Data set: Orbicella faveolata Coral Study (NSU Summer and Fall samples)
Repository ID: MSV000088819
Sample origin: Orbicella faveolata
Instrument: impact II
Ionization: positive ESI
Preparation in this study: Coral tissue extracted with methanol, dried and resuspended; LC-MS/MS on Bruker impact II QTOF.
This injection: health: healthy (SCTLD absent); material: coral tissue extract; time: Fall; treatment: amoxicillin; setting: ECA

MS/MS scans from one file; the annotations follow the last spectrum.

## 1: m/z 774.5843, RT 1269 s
mass_to_charge = 104.1067; I = 999; id = C5H14NO+
mass_to_charge = 774.5853; I = 677; id = precursor
mass_to_charge = 132.1016; I = 345; id = C6H14NO2+
mass_to_charge = 184.0729; I = 178
mass_to_charge = 772.5706; I = 147
mass_to_charge = 178.1074; I = 72; id = C7H16NO4+
mass_to_charge = 105.1099; I = 56
mass_to_charge = 86.0961; I = 47; id = C5H12N+
## 2: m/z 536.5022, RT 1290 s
mass_to_charge = 262.2532; I = 999; id = C18H32N+
mass_to_charge = 518.4911; I = 351; id = C34H64NO2+
mass_to_charge = 94.0649; I = 137; id = C6H8N+
mass_to_charge = 250.2533; I = 72; id = C17H32N+
mass_to_charge = 81.0692; I = 49; id = C6H9+
mass_to_charge = 96.0808; I = 40
mass_to_charge = 119.0859; I = 32
mass_to_charge = 133.1008; I = 29
mass_to_charge = 107.0849; I = 26
## 3: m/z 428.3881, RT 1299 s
mass_to_charge = 428.3881; I = 999; id = precursor
mass_to_charge = 81.0698; I = 112; id = C6H9+
mass_to_charge = 107.0854; I = 53; id = C8H11+
mass_to_charge = 121.1008; I = 45; id = C9H13+
mass_to_charge = 161.1320; I = 29; id = C12H17+
## 4: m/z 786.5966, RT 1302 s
mass_to_charge = 184.0734; I = 999
mass_to_charge = 786.5992; I = 121
mass_to_charge = 784.5928; I = 112
mass_to_charge = 86.0963; I = 40; id = C5H12N+
## 5: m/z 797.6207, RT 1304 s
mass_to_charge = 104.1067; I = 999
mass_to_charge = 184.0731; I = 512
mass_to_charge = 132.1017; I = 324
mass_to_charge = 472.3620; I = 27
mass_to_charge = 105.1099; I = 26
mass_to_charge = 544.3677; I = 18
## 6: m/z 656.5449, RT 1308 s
mass_to_charge = 656.5460; I = 999; id = precursor
mass_to_charge = 446.3483; I = 779; id = C24H48NO6+
mass_to_charge = 236.1496; I = 663; id = C10H22NO5+
mass_to_charge = 85.0282; I = 239; id = C4H5O2+
mass_to_charge = 654.5658; I = 233
mass_to_charge = 428.3385; I = 178; id = C24H46NO5+
mass_to_charge = 144.1022; I = 110; id = C7H14NO2+
mass_to_charge = 104.1071; I = 55
## 7: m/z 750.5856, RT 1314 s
mass_to_charge = 104.1071; I = 999; id = C5H14NO+
mass_to_charge = 750.5875; I = 758; id = precursor
mass_to_charge = 132.1019; I = 340; id = C6H14NO2+
mass_to_charge = 184.0737; I = 74
mass_to_charge = 178.1077; I = 62; id = C7H16NO4+
mass_to_charge = 105.1105; I = 57
mass_to_charge = 86.0963; I = 44; id = C5H12N+
mass_to_charge = 361.2738; I = 41; id = C23H37O3+
mass_to_charge = 472.3647; I = 17
mass_to_charge = 95.0856; I = 17
mass_to_charge = 494.3501; I = 16
mass_to_charge = 73.0280; I = 15
## 8: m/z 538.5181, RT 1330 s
mass_to_charge = 264.2690; I = 999; id = C18H34N+
mass_to_charge = 520.5087; I = 256; id = C34H66NO2+
mass_to_charge = 282.2801; I = 145; id = C18H36NO+
mass_to_charge = 252.2695; I = 98; id = C17H34N+
mass_to_charge = 82.0653; I = 33
mass_to_charge = 256.2646; I = 30
mass_to_charge = 95.0855; I = 18
## 9: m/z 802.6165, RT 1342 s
mass_to_charge = 104.1071; I = 999; id = C5H14NO+
mass_to_charge = 802.6179; I = 723; id = precursor
mass_to_charge = 800.6030; I = 505
mass_to_charge = 132.1019; I = 353; id = C6H14NO2+
mass_to_charge = 178.1077; I = 65; id = C7H16NO4+
mass_to_charge = 472.3653; I = 18
## 10: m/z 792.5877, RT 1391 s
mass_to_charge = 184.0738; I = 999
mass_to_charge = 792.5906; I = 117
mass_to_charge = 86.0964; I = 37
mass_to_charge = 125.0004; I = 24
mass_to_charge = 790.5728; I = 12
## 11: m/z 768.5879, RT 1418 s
mass_to_charge = 184.0736; I = 999
mass_to_charge = 768.5895; I = 305; id = precursor
mass_to_charge = 185.0764; I = 105
mass_to_charge = 86.0962; I = 80; id = C5H12N+
mass_to_charge = 124.9997; I = 65; id = C2H6O4P+
mass_to_charge = 104.1069; I = 21

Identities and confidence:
1 (774.5843): Best ion formula, uncertain: C46H80NO8+.
2 (536.5022): C34H66NO3+; most likely C34H65NO3 as [M+H]+. No structure assigned.
3 (428.3881): Ion formula C29H50NO+; adduct and structure open.
4 (786.5966): Ion formula C44H85NO8P+; adduct and structure open.
5 (797.6207): Unknown.
6 (656.5449): Fragments are those of a DGTS or DGTA betaine lipid. Mass fits DGTS 28:0, C38H73NO7, as [M+H]+.
7 (750.5856): Ion formula C44H80NO8+; adduct and structure open.
8 (538.5181): Fragments are those of a ceramide. Mass fits Cer 18:1;O2/16:0, C34H67NO3, as [M+H]+.
9 (802.6165): C48H84NO8+; most likely C48H83NO8 as [M+H]+. No structure assigned.
10 (792.5877): Lipid PC O-38:6 (C46H82NO7P, [M+H]+); chains and positions are not fixed.
11 (768.5879): Lipid: PC O-36:4 (C44H82NO7P, [M+H]+).
